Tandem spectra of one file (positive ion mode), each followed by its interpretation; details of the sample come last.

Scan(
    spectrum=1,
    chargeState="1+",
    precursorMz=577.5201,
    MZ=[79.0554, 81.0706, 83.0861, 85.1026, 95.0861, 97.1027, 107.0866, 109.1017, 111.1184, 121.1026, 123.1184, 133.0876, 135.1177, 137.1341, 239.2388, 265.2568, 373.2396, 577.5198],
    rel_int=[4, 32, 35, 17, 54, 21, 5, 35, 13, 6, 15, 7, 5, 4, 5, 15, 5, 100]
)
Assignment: Main product ions: 135.1177 C10H15+, 109.1017 C8H13+, 107.0866 C8H11+, 95.0861 C7H11+, 83.0861 C6H11+, 81.0706 C6H9+. Precursor ion composition C37H69O4+; no structure assigned. tR 7.6 min.

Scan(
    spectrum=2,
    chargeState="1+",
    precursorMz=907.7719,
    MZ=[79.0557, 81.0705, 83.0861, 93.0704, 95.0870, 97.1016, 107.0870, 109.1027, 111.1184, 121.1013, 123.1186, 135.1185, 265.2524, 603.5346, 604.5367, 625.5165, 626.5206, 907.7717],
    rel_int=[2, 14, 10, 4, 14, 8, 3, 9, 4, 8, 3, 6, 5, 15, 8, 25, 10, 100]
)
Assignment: Assigned ions: 625.5165 C39H70NaO4+, 83.0861 C6H11+, 81.0705 C6H9+. Tentative: TG 54:3 (C57H104O6, [M+Na]+). Class: triacylglycerol. tR 7.6 min.

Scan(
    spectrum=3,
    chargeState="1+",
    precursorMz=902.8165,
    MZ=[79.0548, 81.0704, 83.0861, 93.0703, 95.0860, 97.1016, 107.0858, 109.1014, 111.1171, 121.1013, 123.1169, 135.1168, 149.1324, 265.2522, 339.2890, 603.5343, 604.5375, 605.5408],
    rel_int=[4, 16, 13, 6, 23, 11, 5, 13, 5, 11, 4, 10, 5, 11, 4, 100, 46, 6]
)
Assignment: Peaks explained: 603.5343 C39H71O4+, 95.0860 C7H11+, 83.0861 C6H11+, 81.0704 C6H9+. Lipid: TG 54:3 (C57H104O6, [M+NH4]+). tR 7.6 min.

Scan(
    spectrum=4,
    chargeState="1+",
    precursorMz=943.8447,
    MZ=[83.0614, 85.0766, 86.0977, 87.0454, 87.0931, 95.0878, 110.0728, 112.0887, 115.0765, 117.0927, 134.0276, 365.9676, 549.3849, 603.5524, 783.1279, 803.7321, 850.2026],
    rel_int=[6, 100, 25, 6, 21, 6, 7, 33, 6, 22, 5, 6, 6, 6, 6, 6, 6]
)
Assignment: Composition C59H111N2O6+; not identified further. This ion alone may not settle the call. tR 7.6 min.

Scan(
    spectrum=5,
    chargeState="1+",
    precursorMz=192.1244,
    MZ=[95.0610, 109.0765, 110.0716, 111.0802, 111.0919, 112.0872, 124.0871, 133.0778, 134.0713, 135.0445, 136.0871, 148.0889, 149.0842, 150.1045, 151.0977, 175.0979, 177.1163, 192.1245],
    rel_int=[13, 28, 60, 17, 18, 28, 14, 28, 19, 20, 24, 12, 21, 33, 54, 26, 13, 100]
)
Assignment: Fragment formulas: 151.0977 C7H11N4+, 112.0872 C5H10N3+, 110.0716 C5H8N3+. Composition C9H14N5+; not identified further. tR 7.6 min.

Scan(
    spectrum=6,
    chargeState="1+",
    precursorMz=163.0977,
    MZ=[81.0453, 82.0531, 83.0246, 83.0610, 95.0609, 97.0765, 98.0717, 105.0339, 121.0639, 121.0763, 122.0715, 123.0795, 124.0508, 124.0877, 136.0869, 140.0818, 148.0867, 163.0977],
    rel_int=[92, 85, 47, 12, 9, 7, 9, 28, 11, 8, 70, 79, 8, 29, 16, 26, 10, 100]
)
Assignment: Main product ions: 136.0869 C7H10N3+, 124.0877 C6H10N3+, 122.0715 C6H8N3+, 81.0453 C4H5N2+. Composition C8H11N4+; not identified further. tR 7.6 min.

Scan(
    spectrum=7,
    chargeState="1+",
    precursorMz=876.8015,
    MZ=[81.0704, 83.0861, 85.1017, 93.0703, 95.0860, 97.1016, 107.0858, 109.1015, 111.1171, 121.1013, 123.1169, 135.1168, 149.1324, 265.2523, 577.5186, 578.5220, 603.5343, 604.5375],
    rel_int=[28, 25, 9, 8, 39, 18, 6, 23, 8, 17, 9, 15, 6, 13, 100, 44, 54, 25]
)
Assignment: Main product ions: 603.5343 C39H71O4+, 577.5186 C37H69O4+. Level 3: TG 52:2 | C55H102O6 | [M+NH4]+. tR 7.7 min.

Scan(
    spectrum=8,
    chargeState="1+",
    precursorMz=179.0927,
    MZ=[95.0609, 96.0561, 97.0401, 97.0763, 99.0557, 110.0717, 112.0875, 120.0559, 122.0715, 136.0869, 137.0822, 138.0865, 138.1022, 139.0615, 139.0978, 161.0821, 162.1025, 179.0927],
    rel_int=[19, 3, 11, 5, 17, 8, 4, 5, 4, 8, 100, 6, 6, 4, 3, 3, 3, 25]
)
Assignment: Fragments: 137.0822 C6H9N4+, 136.0869 C7H10N3+, 110.0717 C5H8N3+, 99.0557 C4H7N2O+, 97.0401 C4H5N2O+, 95.0609 C5H7N2+. Composition C8H11N4O+; not identified further. tR 7.7 min.

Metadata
Organism: Homo sapiens
Mass spectrometer: Q Exactive
Preparation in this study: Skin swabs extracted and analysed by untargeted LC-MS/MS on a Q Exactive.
Sample metadata: material: skin swab
Title: MS Person Group 2
Tags: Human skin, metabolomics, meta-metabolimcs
